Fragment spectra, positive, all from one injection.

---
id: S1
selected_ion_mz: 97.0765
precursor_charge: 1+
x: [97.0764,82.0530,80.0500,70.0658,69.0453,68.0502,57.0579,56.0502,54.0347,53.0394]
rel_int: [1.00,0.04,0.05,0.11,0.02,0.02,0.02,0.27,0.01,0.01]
label: ["C5H9N2+ precursor",null,"C5H6N+ (loss of NH3)","C4H8N+ (loss of HCN)","C3H5N2+ (loss of C2H4)","C4H6N+ (loss of CH3N)",null,"C3H6N+ (loss of C2H3N)","C3H4N+ (loss of C2H5N)",null]
Assignment: The ion is C5H9N2+. (p = 1.00). Elutes at 13.1 min.

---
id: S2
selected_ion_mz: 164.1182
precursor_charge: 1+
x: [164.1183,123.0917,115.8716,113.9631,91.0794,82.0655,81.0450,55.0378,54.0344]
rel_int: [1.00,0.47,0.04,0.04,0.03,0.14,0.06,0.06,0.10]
label: ["C9H14N3+ precursor","C7H11N2+ (loss of C2H3N)",null,null,null,"C5H8N+ (loss of C4H6N2)","C4H5N2+ (loss of C5H9N)",null,"C3H4N+"]
Assignment: The ion is C9H14N3+. (p = 1.00). Elutes at 13.0 min.

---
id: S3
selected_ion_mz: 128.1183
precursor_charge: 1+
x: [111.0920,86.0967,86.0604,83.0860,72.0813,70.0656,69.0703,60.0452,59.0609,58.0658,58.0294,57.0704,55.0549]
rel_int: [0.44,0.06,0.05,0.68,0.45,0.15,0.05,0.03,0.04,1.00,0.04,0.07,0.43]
label: ["C6H11N2+ (loss of NH3)","C5H12N+ (loss of CH2N2)",null,null,"C4H10N+ (loss of C2H4N2)","C4H8N+ (loss of C2H6N2)","C5H9+ (loss of CH5N3)",null,null,"C3H8N+ (loss of C3H6N2)",null,"C4H9+ (loss of C2H5N3)","C4H7+ (loss of C2H7N3)"]
Assignment: C6H14N3+; most likely C6H13N3 as [M+H]+. No structure assigned. (p = 0.89). Elutes at 13.2 min.

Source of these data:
Source: Escherichia coli
Mass spectrometer: Q Exactive HF
Preparation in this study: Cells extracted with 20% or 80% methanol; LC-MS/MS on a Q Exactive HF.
Sample metadata: extract: 20% methanol; genotype: wild type
Study: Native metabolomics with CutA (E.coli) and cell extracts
